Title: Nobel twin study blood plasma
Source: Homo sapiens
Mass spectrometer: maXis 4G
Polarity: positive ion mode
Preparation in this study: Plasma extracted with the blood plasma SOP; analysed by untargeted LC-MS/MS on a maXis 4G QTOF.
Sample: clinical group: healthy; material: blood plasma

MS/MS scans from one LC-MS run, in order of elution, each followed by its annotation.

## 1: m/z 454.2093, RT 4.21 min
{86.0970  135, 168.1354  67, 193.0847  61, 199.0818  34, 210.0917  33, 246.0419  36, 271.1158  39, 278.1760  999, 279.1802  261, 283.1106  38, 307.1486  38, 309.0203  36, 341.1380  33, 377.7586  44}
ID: C22H32NO9+; most likely C22H31NO9 as [M+H]+. No structure assigned. Likely class: Organooxygen compounds. (p = 0.92).
Structure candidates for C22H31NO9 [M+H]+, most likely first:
  0.12 O=C(O)C1OC(Oc2cc(CCCCC(=O)N3CCCCC3)ccc2O)C(O)C(O)C1O (in silico)
  0.10 O=C(O)C1OC(Oc2ccc(CCCCC(=O)N3CCCCC3)cc2O)C(O)C(O)C1O (in silico)
  0.78 not listed
Peak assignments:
  278.1760 C16H24NO3+ (C6H8O6 lost)
  86.0970 C5H12N+

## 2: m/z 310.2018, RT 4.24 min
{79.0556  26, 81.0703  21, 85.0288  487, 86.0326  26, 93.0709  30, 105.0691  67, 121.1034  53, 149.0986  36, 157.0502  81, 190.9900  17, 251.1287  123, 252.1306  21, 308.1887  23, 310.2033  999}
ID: Level 3: CAR 10:3 | C17H27NO4 | [M+H]+. Double-bond position and branching are not determined.
Peak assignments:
  310.2033 C17H28NO4+ (precursor)
  251.1287 C14H19O4+ (C3H9N lost)
  157.0502 C7H9O4+ (C10H19N lost)
  93.0709 C7H9+
  85.0288 C4H5O2+
  81.0703 C6H9+

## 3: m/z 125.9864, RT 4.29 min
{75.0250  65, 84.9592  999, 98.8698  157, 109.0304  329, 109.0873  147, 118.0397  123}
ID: Unassigned.

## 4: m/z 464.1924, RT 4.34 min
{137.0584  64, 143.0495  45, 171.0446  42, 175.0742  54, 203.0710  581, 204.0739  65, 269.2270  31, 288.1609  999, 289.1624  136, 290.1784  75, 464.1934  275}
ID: C23H30NO9+; most likely C23H29NO9 as [M+H]+. No structure assigned. Likely class: Organooxygen compounds. (p = 0.94).
Structure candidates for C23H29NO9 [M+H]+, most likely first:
  0.21 COc1cc(C=CC=CC(=O)N2CCCCC2)ccc1OC1OC(C(=O)O)C(O)C(O)C1O (in silico)
  0.03 COc1ccc(C=CC=CC(=O)N2CCCCC2)cc1OC1OC(C(=O)O)C(O)C(O)C1O (in silico)
  0.76 not listed
Peak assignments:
  464.1934 C23H30NO9+ (precursor)
  288.1609 C17H22NO3+ (C6H8O6 lost)
  203.0710 C12H11O3+
  171.0446 C11H7O2+
  143.0495 C10H7O+

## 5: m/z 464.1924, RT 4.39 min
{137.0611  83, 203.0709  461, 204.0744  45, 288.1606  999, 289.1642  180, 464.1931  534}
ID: C23H30NO9+; most likely C23H29NO9 as [M+H]+. No structure assigned. Likely class: Organooxygen compounds. (p = 0.97).
Structure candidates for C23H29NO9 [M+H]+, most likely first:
  0.21 COc1cc(C=CC=CC(=O)N2CCCCC2)ccc1OC1OC(C(=O)O)C(O)C(O)C1O (in silico)
  0.03 COc1ccc(C=CC=CC(=O)N2CCCCC2)cc1OC1OC(C(=O)O)C(O)C(O)C1O (in silico)
  0.76 not listed
Peak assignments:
  464.1931 C23H30NO9+ (precursor)
  288.1606 C17H22NO3+ (C6H8O6 lost)
  203.0709 C12H11O3+
  137.0611 C8H9O2+

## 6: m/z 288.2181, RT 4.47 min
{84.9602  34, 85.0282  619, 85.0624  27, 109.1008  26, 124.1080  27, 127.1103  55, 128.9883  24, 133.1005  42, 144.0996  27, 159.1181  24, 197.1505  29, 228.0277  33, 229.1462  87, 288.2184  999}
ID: The ion is C15H30NO4+. Likely class: Fatty Acyls. (p = 1.00).
Peak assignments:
  288.2184 C15H30NO4+ (precursor)
  109.1008 C8H13+ (C7H17NO4 lost)
  85.0282 C4H5O2+

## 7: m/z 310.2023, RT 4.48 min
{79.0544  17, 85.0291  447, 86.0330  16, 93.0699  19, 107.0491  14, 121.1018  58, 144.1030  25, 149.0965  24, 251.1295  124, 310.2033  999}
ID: Fragments are those of a acylcarnitine. Mass fits CAR 10:3, C17H27NO4, as [M+H]+.
Peak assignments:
  310.2033 C17H28NO4+ (precursor)
  251.1295 C14H19O4+ (C3H9N lost)
  149.0965 C10H13O+ (C7H15NO3 lost)
  144.1030 C7H14NO2+ (C10H14O2 lost)
  121.1018 C9H13+ (C8H15NO4 lost)
  93.0699 C7H9+
  85.0291 C4H5O2+

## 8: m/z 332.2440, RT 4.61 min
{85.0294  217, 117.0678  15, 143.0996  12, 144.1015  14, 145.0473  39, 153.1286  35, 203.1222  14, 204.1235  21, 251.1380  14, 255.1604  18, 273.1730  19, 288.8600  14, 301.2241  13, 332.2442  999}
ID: Lipid: CAR 10:0;O (C17H33NO5, [M+H]+).
Peak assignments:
  332.2442 C17H34NO5+ (precursor)
  255.1604 C14H23O4+ (C3H11NO lost)
  204.1235 C9H18NO4+ (C8H16O lost)
  153.1286 C10H17O+ (C7H17NO4 lost)
  85.0294 C4H5O2+

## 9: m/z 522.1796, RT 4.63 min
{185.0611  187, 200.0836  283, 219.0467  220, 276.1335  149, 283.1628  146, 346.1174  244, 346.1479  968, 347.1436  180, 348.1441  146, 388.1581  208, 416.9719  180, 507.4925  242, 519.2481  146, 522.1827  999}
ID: No annotation.

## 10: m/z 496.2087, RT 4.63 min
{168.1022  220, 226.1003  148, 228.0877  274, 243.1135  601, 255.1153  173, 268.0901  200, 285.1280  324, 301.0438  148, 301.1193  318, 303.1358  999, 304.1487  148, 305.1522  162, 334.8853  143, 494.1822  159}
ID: Unknown.

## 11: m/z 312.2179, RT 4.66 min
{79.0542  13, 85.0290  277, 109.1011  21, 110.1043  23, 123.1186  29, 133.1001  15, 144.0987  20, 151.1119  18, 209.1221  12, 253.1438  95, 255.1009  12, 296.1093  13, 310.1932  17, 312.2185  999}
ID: The ion is C17H30NO4+. Likely class: Fatty Acyls. (p = 0.93).
Peak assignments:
  312.2185 C17H30NO4+ (precursor)
  253.1438 C14H21O4+ (C3H9N lost)
  151.1119 C10H15O+ (C7H15NO3 lost)
  109.1011 C8H13+
  85.0290 C4H5O2+
  79.0542 C6H7+

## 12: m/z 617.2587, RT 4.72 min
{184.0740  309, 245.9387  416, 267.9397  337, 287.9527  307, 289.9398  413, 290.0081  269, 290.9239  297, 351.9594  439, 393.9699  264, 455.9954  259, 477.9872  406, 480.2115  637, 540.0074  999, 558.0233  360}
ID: Unassigned.

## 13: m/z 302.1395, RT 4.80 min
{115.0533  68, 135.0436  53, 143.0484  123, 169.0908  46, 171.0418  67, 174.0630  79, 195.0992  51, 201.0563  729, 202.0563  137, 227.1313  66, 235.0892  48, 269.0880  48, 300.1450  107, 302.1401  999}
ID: The ion is C17H20NO4+. (p = 0.98).
Peak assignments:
  302.1401 C17H20NO4+ (precursor)
  201.0563 C12H9O3+ (C5H11NO lost)

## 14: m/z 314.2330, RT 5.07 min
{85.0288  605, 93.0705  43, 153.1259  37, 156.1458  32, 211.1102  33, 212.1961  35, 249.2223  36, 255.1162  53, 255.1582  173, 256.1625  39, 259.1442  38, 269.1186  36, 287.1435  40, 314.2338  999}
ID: The ion is C17H32NO4+. Likely class: Fatty Acyls. (p = 0.99).
Peak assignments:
  93.0705 C7H9+
  85.0288 C4H5O2+

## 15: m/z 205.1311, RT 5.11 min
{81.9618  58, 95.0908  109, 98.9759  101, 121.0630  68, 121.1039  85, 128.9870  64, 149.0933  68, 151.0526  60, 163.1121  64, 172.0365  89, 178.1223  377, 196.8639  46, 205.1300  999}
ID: No confident match or formula.

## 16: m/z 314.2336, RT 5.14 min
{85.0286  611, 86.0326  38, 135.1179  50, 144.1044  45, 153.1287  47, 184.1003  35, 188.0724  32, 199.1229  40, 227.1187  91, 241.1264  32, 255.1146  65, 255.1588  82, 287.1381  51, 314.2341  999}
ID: The ion is C17H32NO4+. Likely class: Fatty Acyls. (p = 0.99).
Peak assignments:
  314.2341 C17H32NO4+ (precursor)
  153.1287 C10H17O+ (C7H15NO3 lost)
  135.1179 C10H15+ (C7H17NO4 lost)
  85.0286 C4H5O2+

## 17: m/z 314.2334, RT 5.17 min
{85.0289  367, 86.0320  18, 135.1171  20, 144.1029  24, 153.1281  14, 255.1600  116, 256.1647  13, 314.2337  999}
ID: CAR 10:1, C17H31NO4, [M+H]+; acylcarnitine by its class-specific fragments.
Peak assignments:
  314.2337 C17H32NO4+ (precursor)
  255.1600 C14H23O4+ (C3H9N lost)
  144.1029 C7H14NO2+ (C10H18O2 lost)
  135.1171 C10H15+ (C7H17NO4 lost)
  85.0289 C4H5O2+

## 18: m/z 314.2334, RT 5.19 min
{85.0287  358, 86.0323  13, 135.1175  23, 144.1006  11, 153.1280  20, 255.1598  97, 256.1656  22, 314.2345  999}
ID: The ion is C17H32NO4+. Likely class: Fatty Acyls. (p = 1.00).
Peak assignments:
  314.2345 C17H32NO4+ (precursor)
  255.1598 C14H23O4+ (C3H9N lost)
  153.1280 C10H17O+ (C7H15NO3 lost)
  135.1175 C10H15+ (C7H17NO4 lost)
  85.0287 C4H5O2+

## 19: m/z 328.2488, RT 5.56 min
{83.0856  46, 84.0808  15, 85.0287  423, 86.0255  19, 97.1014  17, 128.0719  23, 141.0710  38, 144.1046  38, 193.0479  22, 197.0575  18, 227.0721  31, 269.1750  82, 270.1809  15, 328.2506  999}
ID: The ion is C18H34NO4+. (p = 0.97).
Peak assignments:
  328.2506 C18H34NO4+ (precursor)
  269.1750 C15H25O4+ (C3H9N lost)
  141.0710 C11H9+ (C7H25NO4 lost)
  128.0719 C6H10NO2+
  97.1014 C7H13+
  85.0287 C4H5O2+
  83.0856 C6H11+

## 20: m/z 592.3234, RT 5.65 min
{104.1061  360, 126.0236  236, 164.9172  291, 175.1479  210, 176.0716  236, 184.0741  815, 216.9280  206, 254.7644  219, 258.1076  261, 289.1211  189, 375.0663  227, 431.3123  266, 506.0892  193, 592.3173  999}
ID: No confident match or formula.

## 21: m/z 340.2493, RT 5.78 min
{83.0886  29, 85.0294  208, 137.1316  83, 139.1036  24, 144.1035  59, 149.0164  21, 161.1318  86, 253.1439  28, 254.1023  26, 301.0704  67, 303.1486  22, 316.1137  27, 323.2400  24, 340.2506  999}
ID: Fragments are those of a acylcarnitine. Mass fits CAR 12:2, C19H33NO4, as [M+H]+.
Peak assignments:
  340.2506 C19H34NO4+ (precursor)
  253.1439 C14H21O4+ (C5H13N lost)
  144.1035 C7H14NO2+ (C12H20O2 lost)
  85.0294 C4H5O2+

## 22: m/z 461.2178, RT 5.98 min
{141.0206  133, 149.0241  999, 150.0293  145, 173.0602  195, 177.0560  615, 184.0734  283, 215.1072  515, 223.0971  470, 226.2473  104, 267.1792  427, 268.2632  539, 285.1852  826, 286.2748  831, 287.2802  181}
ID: The ion is C25H33O8+. (p = 0.91).
Peak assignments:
  285.1852 C19H25O2+ (C6H8O6 lost)
  223.0971 C12H15O4+
  215.1072 C14H15O2+
  184.0734 C9H12O4+•
  177.0560 C10H9O3+
  173.0602 C11H9O2+
  149.0241 C8H5O3+

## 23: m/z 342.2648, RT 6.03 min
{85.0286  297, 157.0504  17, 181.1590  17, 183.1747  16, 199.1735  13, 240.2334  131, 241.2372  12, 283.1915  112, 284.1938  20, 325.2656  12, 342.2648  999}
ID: Lipid: CAR 12:1 (C19H35NO4, [M+H]+).
Peak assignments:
  342.2648 C19H36NO4+ (precursor)
  283.1915 C16H27O4+ (C3H9N lost)
  240.2334 C15H30NO+ (C4H6O3 lost)
  183.1747 C12H23O+ (C7H13NO3 lost)
  181.1590 C12H21O+ (C7H15NO3 lost)
  157.0504 C7H9O4+ (C12H27N lost)
  85.0286 C4H5O2+

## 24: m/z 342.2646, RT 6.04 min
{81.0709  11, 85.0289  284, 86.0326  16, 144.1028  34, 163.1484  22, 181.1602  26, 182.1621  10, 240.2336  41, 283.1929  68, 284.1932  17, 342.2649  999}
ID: Fragments are those of a acylcarnitine. Mass fits CAR 12:1, C19H35NO4, as [M+H]+.
Peak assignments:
  342.2649 C19H36NO4+ (precursor)
  283.1929 C16H27O4+ (C3H9N lost)
  240.2336 C15H30NO+ (C4H6O3 lost)
  181.1602 C12H21O+ (C7H15NO3 lost)
  163.1484 C12H19+ (C7H17NO4 lost)
  144.1028 C7H14NO2+ (C12H22O2 lost)
  85.0289 C4H5O2+

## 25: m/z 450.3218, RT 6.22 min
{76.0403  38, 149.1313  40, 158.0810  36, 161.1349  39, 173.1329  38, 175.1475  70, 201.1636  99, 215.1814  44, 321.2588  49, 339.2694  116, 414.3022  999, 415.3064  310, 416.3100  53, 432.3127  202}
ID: Level 2: Glycoursodeoxycholic acid | C26H43NO5 | [M+H]+ | CC(CCC(=O)NCC(=O)O)C1CCC2C3C(O)CC4CC(O)CCC4(C)C3CCC12C. Class: Lipids and lipid-like molecules > Steroids and steroid derivatives.
Peak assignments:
  432.3127 C26H42NO4+ (H2O lost)
  414.3022 C26H40NO3+ (2 H2O lost)
  339.2694 C24H35O+ (C2H9NO4 lost)
  321.2588 C24H33+ (C2H11NO5 lost)
  215.1814 C16H23+
  173.1329 C13H17+
  158.0810 C7H12NO3+

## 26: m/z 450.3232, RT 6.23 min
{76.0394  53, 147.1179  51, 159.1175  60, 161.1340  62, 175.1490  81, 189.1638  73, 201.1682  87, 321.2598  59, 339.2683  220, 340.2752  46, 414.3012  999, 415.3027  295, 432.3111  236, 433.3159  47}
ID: Tentative: Glycoursodeoxycholic acid (C26H43NO5, [M+H]+), CC(CCC(=O)NCC(=O)O)C1CCC2C3C(O)CC4CC(O)CCC4(C)C3CCC12C, or a close isomer. Compound class: Steroids and steroid derivatives.
Peak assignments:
  432.3111 C26H42NO4+ (H2O lost)
  414.3012 C26H40NO3+ (2 H2O lost)
  339.2683 C24H35O+ (C2H9NO4 lost)
  321.2598 C24H33+ (C2H11NO5 lost)
  189.1638 C14H21+
  175.1490 C13H19+
  161.1340 C12H17+
  147.1179 C11H15+

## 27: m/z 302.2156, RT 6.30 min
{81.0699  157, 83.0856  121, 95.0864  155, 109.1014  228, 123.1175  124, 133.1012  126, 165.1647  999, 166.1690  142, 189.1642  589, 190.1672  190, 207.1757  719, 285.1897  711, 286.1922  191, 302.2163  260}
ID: The ion is C16H32NO2S+. Likely class: Fatty Acyls. (p = 0.97).
Peak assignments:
  302.2163 C16H32NO2S+ (precursor)
  285.1897 C16H29O2S+ (NH3 lost)
  207.1757 C14H23O+ (C2H9NOS lost)
  189.1642 C14H21+ (C2H11NO2S lost)
  165.1647 C12H21+ (C4H11NO2S lost)
  133.1012 C10H13+ (C6H19NO2S lost)
  123.1175 C9H15+ (C7H17NO2S lost)
  109.1014 C8H13+ (C8H19NO2S lost)
  95.0864 C7H11+
  83.0856 C6H11+
  81.0699 C6H9+

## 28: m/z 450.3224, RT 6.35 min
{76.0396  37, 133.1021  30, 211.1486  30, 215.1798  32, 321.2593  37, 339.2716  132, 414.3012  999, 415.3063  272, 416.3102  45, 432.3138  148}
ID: Tentative: Glycoursodeoxycholic acid (C26H43NO5, [M+H]+), CC(CCC(=O)NCC(=O)O)C1CCC2C3C(O)CC4CC(O)CCC4(C)C3CCC12C, or a close isomer. The isomer Glycohyodeoxycholic acid (CC(CCC(=O)NCC(=O)O)C1CCC2C3CC(O)C4CC(O)CCC4(C)C3CCC12C) fits about as well. Class: Steroids and steroid derivatives.
Peak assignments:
  432.3138 C26H42NO4+ (H2O lost)
  414.3012 C26H40NO3+ (2 H2O lost)
  321.2593 C24H33+ (C2H11NO5 lost)
  215.1798 C16H23+
  76.0396 C2H6NO2+

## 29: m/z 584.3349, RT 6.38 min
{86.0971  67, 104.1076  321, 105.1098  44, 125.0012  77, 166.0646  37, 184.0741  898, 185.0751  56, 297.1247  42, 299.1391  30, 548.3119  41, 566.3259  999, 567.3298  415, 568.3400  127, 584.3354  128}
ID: C30H51NO8P+; most likely C30H50NO8P as [M+H]+. No structure assigned. Likely class: Glycerophospholipids. (p = 0.93).
Peak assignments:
  584.3354 C30H51NO8P+ (precursor)
  566.3259 C30H49NO7P+ (H2O lost)
  184.0741 C5H15NO4P+
  125.0012 C2H6O4P+
  104.1076 C5H14NO+
  86.0971 C5H12N+

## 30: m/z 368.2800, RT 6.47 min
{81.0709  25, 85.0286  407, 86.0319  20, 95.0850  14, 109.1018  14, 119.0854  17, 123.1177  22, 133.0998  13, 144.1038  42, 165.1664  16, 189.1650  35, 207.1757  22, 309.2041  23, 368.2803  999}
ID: The ion is C21H38NO4+. Likely class: Fatty Acyls. (p = 1.00).
Peak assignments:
  368.2803 C21H38NO4+ (precursor)
  207.1757 C14H23O+ (C7H15NO3 lost)
  189.1650 C14H21+ (C7H17NO4 lost)
  123.1177 C9H15+
  119.0854 C9H11+
  85.0286 C4H5O2+
  81.0709 C6H9+

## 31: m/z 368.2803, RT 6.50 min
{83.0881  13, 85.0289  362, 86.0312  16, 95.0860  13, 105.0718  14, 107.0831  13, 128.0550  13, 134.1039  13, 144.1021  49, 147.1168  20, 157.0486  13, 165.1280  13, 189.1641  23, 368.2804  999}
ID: The ion is C21H38NO4+. Likely class: Fatty Acyls. (p = 1.00).
Peak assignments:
  368.2804 C21H38NO4+ (precursor)
  189.1641 C14H21+ (C7H17NO4 lost)
  147.1168 C11H15+
  144.1021 C7H14NO2+
  85.0289 C4H5O2+

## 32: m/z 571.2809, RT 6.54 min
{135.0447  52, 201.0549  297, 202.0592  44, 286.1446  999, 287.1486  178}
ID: The ion is C34H39N2O6+. Likely class: Benzodioxoles. (p = 1.00).
Peak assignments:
  286.1446 C17H20NO3+
  201.0549 C12H9O3+
  135.0447 C8H7O2+

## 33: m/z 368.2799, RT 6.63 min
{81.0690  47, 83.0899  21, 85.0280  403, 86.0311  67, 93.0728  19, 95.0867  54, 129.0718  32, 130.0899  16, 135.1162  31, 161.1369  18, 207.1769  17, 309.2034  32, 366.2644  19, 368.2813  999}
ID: The ion is C21H38NO4+. Likely class: Fatty Acyls. (p = 0.96).
Peak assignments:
  368.2813 C21H38NO4+ (precursor)
  95.0867 C7H11+
  85.0280 C4H5O2+
